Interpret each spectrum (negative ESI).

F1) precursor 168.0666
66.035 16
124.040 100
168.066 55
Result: Ion C8H10NO3-, likely [M-H]- of C8H11NO3; structure open. (p = 0.99).
Ranked candidates for C8H11NO3 [M-H]-: 3-hydroxy-2-pyrrol-1-ylbutanoic acid, CC(O)C(C(=O)O)n1cccc1 0.39 | Melanoxadin, CC(O)C(O)C=Cc1cocn1 0.04 | 2-hydroxy-1-[1-(2-hydroxyethyl)pyrrol-2-yl]ethanone, O=C(CO)c1cccn1CCO 0.03 | other 0.54
Fragment ions: m/z 168.066 precursor | m/z 124.040 C6H6NO2- (loss of C2H4O) | m/z 66.035 C4H4N- (loss of C4H6O3)

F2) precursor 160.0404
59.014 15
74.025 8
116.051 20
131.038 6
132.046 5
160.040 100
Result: Composition C9H6NO2-; not identified further. (p = 1.00).
Fragment ions: m/z 160.040 precursor | m/z 132.046 C8H6NO- (loss of CO) | m/z 131.038 C8H5NO-• | m/z 116.051 C8H6N- (loss of CO2)

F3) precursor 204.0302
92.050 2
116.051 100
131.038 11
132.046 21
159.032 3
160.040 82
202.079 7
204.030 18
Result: Composition C10H6NO4-; not identified further. (p = 1.00).
Fragment ions: m/z 204.030 precursor | m/z 160.040 C9H6NO2- (loss of CO2) | m/z 132.046 C8H6NO- (loss of C2O3) | m/z 131.038 C8H5NO-• | m/z 116.051 C8H6N- (loss of C2O4)

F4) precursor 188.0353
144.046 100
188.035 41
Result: Ion C10H6NO3-, likely [M-H]- of C10H7NO3; structure open. (p = 0.99).
Ranked candidates for C10H7NO3 [M-H]-: Kynurenic acid, O=C(O)c1cc(=O)c2ccccc2[nH]1 0.16 | 4-oxo-1H-quinoline-3-carboxylic acid, O=C(O)c1cnc2ccccc2c1O 0.05 | other 0.79
Fragment ions: m/z 188.035 precursor | m/z 144.046 C9H6NO- (loss of CO2)

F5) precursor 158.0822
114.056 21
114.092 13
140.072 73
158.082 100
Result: Ion C7H12NO3-, likely [M-H]- of C7H13NO3; structure open. (p = 0.99).
Fragment ions: m/z 158.082 precursor | m/z 140.072 C7H10NO2- (loss of H2O) | m/z 114.092 C6H12NO- (loss of CO2) | m/z 114.056 C5H8NO2- (loss of C2H4O)

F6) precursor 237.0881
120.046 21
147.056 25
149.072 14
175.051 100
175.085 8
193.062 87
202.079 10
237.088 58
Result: Composition C11H13N2O4-; not identified further. (p = 1.00).
Fragment ions: m/z 237.088 precursor | m/z 193.062 C9H9N2O3- (loss of C2H4O) | m/z 175.051 C9H7N2O2- (loss of C2H6O2) | m/z 149.072 C8H9N2O- (loss of C3H4O3) | m/z 147.056 C8H7N2O- (loss of C3H6O3) | m/z 120.046 C7H6NO- (loss of C4H7NO3)

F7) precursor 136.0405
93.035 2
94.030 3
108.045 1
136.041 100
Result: Ion C7H6NO2-, likely [M-H]- of C7H7NO2; structure open. (p = 0.95).
Ranked candidates for C7H7NO2 [M-H]-: 1H-azocine-2,4-dione, O=C1C=CC=CNC(=O)C1 0.07 | 4-hydroxy-1H-azocin-2-one, O=C1C=C(O)C=CC=CN1 0.04 | O=C1CC2(C=CC2)C(=O)N1 (in silico) 0.03 | other 0.86
Fragment ions: m/z 136.041 precursor | m/z 108.045 C6H6NO- (loss of CO) | m/z 94.030 C5H4NO- (loss of C2H2O) | m/z 93.035 C6H5O- (loss of HNCO)

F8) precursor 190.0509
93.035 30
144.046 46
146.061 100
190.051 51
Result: Composition C10H8NO3-; not identified further. (p = 1.00).
Fragment ions: m/z 190.051 precursor | m/z 146.061 C9H8NO- (loss of CO2) | m/z 144.046 C9H6NO- (loss of CH2O2) | m/z 93.035 C6H5O- (loss of C4H3NO2)

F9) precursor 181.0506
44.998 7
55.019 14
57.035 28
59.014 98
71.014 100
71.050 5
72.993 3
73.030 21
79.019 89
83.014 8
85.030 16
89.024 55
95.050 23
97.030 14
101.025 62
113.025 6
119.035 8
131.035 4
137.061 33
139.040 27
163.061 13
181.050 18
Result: Composition C9H9O4-; not identified further. (p = 1.00).
Fragment ions: m/z 181.050 precursor | m/z 139.040 C7H7O3- (loss of C2H2O) | m/z 137.061 C8H9O2- (loss of CO2) | m/z 113.025 C5H5O3- (loss of C4H4O) | m/z 101.025 C4H5O3- (loss of C5H4O) | m/z 97.030 C5H5O2- (loss of C4H4O2) | m/z 95.050 C6H7O- (loss of C3H2O3) | m/z 89.024 C3H5O3- (loss of C6H4O) | m/z 85.030 C4H5O2- (loss of C5H4O2) | m/z 83.014 C4H3O2- (loss of C5H6O2) | m/z 79.019 C5H3O- (loss of C4H6O3) | m/z 73.030 C3H5O2- (loss of C6H4O2) | m/z 71.014 C3H3O2- (loss of C6H6O2) | m/z 59.014 C2H3O2- (loss of C7H6O2) | m/z 57.035 C3H5O- (loss of C6H4O3) | m/z 55.019 C3H3O- (loss of C6H6O3) | m/z 44.998 CHO2- (loss of C8H8O2)

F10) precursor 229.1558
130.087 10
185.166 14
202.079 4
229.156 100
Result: Ion C11H21N2O3-, likely [M-H]- of C11H22N2O3; structure open. (p = 0.95).
Ranked candidates for C11H22N2O3 [M-H]-: Valylleucine, CC(C)CC(NC(=O)C(N)C(C)C)C(=O)O 0.47 | 2-(5-aminopentanoylamino)-4-methylpentanoic acid, CC(C)CC(NC(=O)CCCCN)C(=O)O 0.24 | other 0.29
Fragment ions: m/z 229.156 precursor | m/z 185.166 C10H21N2O- (loss of CO2) | m/z 130.087 C6H12NO2- (loss of C5H9NO)

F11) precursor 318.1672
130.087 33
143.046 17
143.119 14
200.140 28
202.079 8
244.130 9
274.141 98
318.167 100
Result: Ion C13H24N3O6-, likely [M-H]- of C13H25N3O6; structure open. (p = 0.99).
Fragment ions: m/z 318.167 precursor | m/z 274.141 C11H20N3O5- (loss of C2H4O) | m/z 244.130 C10H18N3O4- (loss of C3H6O2) | m/z 200.140 C9H18N3O2- (loss of C4H6O4) | m/z 143.119 C7H15N2O- (loss of C6H9NO5) | m/z 143.046 C5H7N2O3- (loss of C8H17NO3) | m/z 130.087 C6H12NO2- (loss of C7H12N2O4)

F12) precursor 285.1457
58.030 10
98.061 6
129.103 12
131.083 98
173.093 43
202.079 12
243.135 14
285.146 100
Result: Ion C13H21N2O5-, likely [M-H]- of C13H22N2O5; structure open. Class: Carboxylic acids and derivatives. (p = 0.97).
Ranked candidates for C13H22N2O5 [M-H]-: CC(=O)NC(CCCNC(=O)C=C(C)CCO)C(=O)O (in silico) 0.14 | other 0.86
Fragment ions: m/z 285.146 precursor | m/z 243.135 C11H19N2O4- (loss of C2H2O) | m/z 173.093 C7H13N2O3- (loss of C6H8O2) | m/z 131.083 C5H11N2O2- (loss of C8H10O3) | m/z 129.103 C6H13N2O- (loss of C7H8O4) | m/z 98.061 C5H8NO- (loss of C8H13NO4) | m/z 58.030 C2H4NO-

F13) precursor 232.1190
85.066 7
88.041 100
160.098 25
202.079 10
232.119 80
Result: Ion C10H18NO5-, likely [M-H]- of C10H19NO5; structure open. (p = 0.99).
Ranked candidates for C10H19NO5 [M-H]-: CC(C)(CCO)C(O)C(=O)NCCC(=O)O 0.13 | CC(O)C(C)(C)C(O)C(=O)NCCC(=O)O 0.12 | CCC(C)(CO)C(O)C(=O)NCCC(=O)O (in silico) 0.03 | other 0.72
Fragment ions: m/z 232.119 precursor | m/z 160.098 C7H14NO3- (loss of C3H4O2) | m/z 88.041 C3H6NO2- (loss of C7H12O3) | m/z 85.066 C5H9O- (loss of C5H9NO4)

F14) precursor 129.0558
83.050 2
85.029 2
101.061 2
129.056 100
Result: Composition C6H9O3-; not identified further. (p = 1.00).
Fragment ions: m/z 129.056 precursor | m/z 101.061 C5H9O2- (loss of CO) | m/z 85.029 C4H5O2- (loss of C2H4O) | m/z 83.050 C5H7O- (loss of CH2O2)

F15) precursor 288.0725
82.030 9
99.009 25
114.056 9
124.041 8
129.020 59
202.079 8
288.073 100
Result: Best ion formula, uncertain: C11H14NO8-. (p = 0.76).
Ranked candidates for C11H15NO8 [M-H]-: COC(=O)C=CC(=O)OCCN(CC(=O)O)CC(=O)O 0.12 | other 0.88
Fragment ions: m/z 288.073 precursor | m/z 129.020 C5H5O4- (loss of C6H9NO4) | m/z 124.041 C6H6NO2- (loss of C5H8O6) | m/z 114.056 C5H8NO2- (loss of C6H6O6) | m/z 99.009 C4H3O3- (loss of C7H11NO5) | m/z 82.030 C4H4NO-

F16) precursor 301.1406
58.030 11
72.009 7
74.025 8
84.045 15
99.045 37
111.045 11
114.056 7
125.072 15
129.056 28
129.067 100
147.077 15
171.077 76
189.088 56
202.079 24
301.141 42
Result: Composition C13H21N2O6-; not identified further. (p = 1.00).
Fragment ions: m/z 301.141 precursor | m/z 189.088 C7H13N2O4- (loss of C6H8O2) | m/z 171.077 C7H11N2O3- (loss of C6H10O3) | m/z 147.077 C5H11N2O3- (loss of C8H10O3) | m/z 129.067 C5H9N2O2- (loss of C8H12O4) | m/z 129.056 C6H9O3- (loss of C7H12N2O3) | m/z 125.072 C6H9N2O- (loss of C7H12O5) | m/z 114.056 C5H8NO2- (loss of C8H13NO4) | m/z 111.045 C6H7O2- (loss of C7H14N2O4) | m/z 99.045 C5H7O2- | m/z 84.045 C4H6NO- | m/z 74.025 C2H4NO2- | m/z 72.009 C2H2NO2- | m/z 58.030 C2H4NO-

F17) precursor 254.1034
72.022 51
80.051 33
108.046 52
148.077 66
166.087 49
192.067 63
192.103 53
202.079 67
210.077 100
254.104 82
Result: Ion C12H16NO5-, likely [M-H]- of C12H17NO5; structure open. (p = 0.95).
Ranked candidates for C12H17NO5 [M-H]-: CC1=C(C(=O)O)N2C(=O)C(C(C)O)C2C1CCO 0.10 | CC(O)C1C(=O)N2C(C(=O)O)=C(CCCO)CC12 0.10 | CC(O)C1C(=O)N2C(C(=O)O)=C(C(C)(C)C)OC12 0.04 | CC(O)C(C(=O)O)N1C(=O)C2CCCCC2C1=O 0.04 | other 0.72
Fragment ions: m/z 254.104 precursor | m/z 210.077 C10H12NO4- (loss of C2H4O) | m/z 192.103 C11H14NO2- (loss of CH2O3) | m/z 192.067 C10H10NO3- (loss of C2H6O2) | m/z 166.087 C9H12NO2- (loss of C3H4O3) | m/z 148.077 C9H10NO- (loss of C3H6O4) | m/z 108.046 C6H6NO- (loss of C6H10O4) | m/z 80.051 C5H6N- (loss of C7H10O5)

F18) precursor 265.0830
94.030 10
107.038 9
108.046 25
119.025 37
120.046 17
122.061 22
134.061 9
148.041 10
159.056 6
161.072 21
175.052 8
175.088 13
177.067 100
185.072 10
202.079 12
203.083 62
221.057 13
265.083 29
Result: Composition C12H13N2O5-; not identified further. (p = 1.00).
Fragment ions: m/z 265.083 precursor | m/z 221.057 C10H9N2O4- (loss of C2H4O) | m/z 203.083 C11H11N2O2- (loss of CH2O3) | m/z 185.072 C11H9N2O- (loss of CH4O4) | m/z 177.067 C9H9N2O2- (loss of C3H4O3) | m/z 175.088 C10H11N2O- (loss of C2H2O4) | m/z 175.052 C9H7N2O2- (loss of C3H6O3) | m/z 161.072 C9H9N2O- (loss of C3H4O4) | m/z 159.056 C9H7N2O- (loss of C3H6O4) | m/z 148.041 C8H6NO2- (loss of C4H7NO3) | m/z 134.061 C8H8NO- (loss of C4H5NO4) | m/z 122.061 C7H8NO- (loss of C5H5NO4) | m/z 120.046 C7H6NO- (loss of C5H7NO4) | m/z 108.046 C6H6NO- (loss of C6H7NO4) | m/z 94.030 C5H4NO- (loss of C7H9NO4)

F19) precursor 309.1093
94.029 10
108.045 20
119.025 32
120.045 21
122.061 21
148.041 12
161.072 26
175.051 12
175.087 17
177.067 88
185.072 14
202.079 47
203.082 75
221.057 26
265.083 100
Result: Composition C14H17N2O6-; not identified further. (p = 1.00).
Fragment ions: m/z 265.083 C12H13N2O5- (loss of C2H4O) | m/z 221.057 C10H9N2O4- (loss of C4H8O2) | m/z 203.082 C11H11N2O2- (loss of C3H6O4) | m/z 185.072 C11H9N2O- (loss of C3H8O5) | m/z 177.067 C9H9N2O2- (loss of C5H8O4) | m/z 175.087 C10H11N2O- (loss of C4H6O5) | m/z 175.051 C9H7N2O2- (loss of C5H10O4) | m/z 161.072 C9H9N2O- (loss of C5H8O5) | m/z 148.041 C8H6NO2- (loss of C6H11NO4) | m/z 122.061 C7H8NO- (loss of C7H9NO5) | m/z 120.045 C7H6NO- (loss of C7H11NO5) | m/z 108.045 C6H6NO- | m/z 94.029 C5H4NO-

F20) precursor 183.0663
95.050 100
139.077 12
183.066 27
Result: Ion C9H11O4-, likely [M-H]- of C9H12O4; structure open. (p = 0.95).
Fragment ions: m/z 183.066 precursor | m/z 139.077 C8H11O2- (loss of CO2) | m/z 95.050 C6H7O- (loss of C3H4O3)

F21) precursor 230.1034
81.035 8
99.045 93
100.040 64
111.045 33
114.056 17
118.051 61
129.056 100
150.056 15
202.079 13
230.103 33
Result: Composition C10H16NO5-; not identified further. (p = 1.00).
Fragment ions: m/z 230.103 precursor | m/z 150.056 C8H8NO2- (loss of C2H8O3) | m/z 129.056 C6H9O3- (loss of C4H7NO2) | m/z 118.051 C4H8NO3- (loss of C6H8O2) | m/z 114.056 C5H8NO2- (loss of C5H8O3) | m/z 111.045 C6H7O2- (loss of C4H9NO3) | m/z 100.040 C4H6NO2- (loss of C6H10O3) | m/z 99.045 C5H7O2- (loss of C5H9NO3) | m/z 81.035 C5H5O- (loss of C5H11NO4)

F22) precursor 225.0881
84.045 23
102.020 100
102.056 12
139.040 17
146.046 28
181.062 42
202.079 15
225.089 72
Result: Ion C10H13N2O4-, likely [M-H]- of C10H14N2O4; structure open. (p = 0.97).
Fragment ions: m/z 225.089 precursor | m/z 181.062 C8H9N2O3- (loss of C2H4O) | m/z 146.046 C5H8NO4- (loss of C5H5N) | m/z 139.040 C7H7O3- (loss of C3H6N2O) | m/z 102.056 C4H8NO2- (loss of C6H5NO2) | m/z 102.020 C3H4NO3- (loss of C7H9NO) | m/z 84.045 C4H6NO- (loss of C6H7NO3)

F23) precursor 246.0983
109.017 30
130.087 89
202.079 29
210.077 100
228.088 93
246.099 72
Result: Ion C10H16NO6-, likely [M-H]- of C10H17NO6; structure open. Class: Carboxylic acids and derivatives. (p = 0.96).
Ranked candidates for C10H17NO6 [M-H]-: CCC(C)C(NC(=O)CC(O)C(=O)O)C(=O)O 0.23 | CCC(C)C(NC(=O)C(O)CC(=O)O)C(=O)O (in silico) 0.05 | other 0.72
Fragment ions: m/z 246.099 precursor | m/z 228.088 C10H14NO5- (loss of H2O) | m/z 210.077 C10H12NO4- (loss of 2 H2O) | m/z 130.087 C6H12NO2- (loss of C4H4O4) | m/z 109.017 C5H3NO2-•

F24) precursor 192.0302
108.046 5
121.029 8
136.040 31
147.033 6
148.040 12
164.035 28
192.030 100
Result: Ion C9H6NO4-, likely [M-H]- of C9H7NO4; structure open. (p = 0.95).
Ranked candidates for C9H7NO4 [M-H]-: 3,5,8-Trihydroxy-1H-quinolin-4-one, O=c1c(O)c[nH]c2c(O)ccc(O)c12 0.15 | 3-Amino-6,7-dihydroxy-2H-1-benzopyran-2-one, Nc1cc2cc(O)c(O)cc2oc1=O 0.07 | 3,4,6-trihydroxy-1H-quinolin-2-one, O=c1[nH]c2ccc(O)cc2c(O)c1O 0.06 | other 0.72
Fragment ions: m/z 192.030 precursor | m/z 164.035 C8H6NO3- (loss of CO) | m/z 148.040 C8H6NO2- (loss of CO2) | m/z 147.033 C8H5NO2-• | m/z 136.040 C7H6NO2- (loss of C2O2) | m/z 121.029 C7H5O2- (loss of C2HNO2) | m/z 108.046 C6H6NO- (loss of C3O3)

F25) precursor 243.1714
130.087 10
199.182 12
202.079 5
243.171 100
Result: Ion C12H23N2O3-, likely [M-H]- of C12H24N2O3; structure open. (p = 0.97).
Ranked candidates for C12H24N2O3 [M-H]-: H-Leu-Ile-OH, CCC(C)C(NC(=O)C(N)CC(C)C)C(=O)O 0.28 | Leucylleucine, CC(C)CC(N)C(=O)NC(CC(C)C)C(=O)O 0.09 | CCCNC(C)C(=O)NC(C(=O)O)C(C)CC (in silico) 0.03 | other 0.60
Fragment ions: m/z 243.171 precursor | m/z 199.182 C11H23N2O- (loss of CO2) | m/z 130.087 C6H12NO2- (loss of C6H11NO)
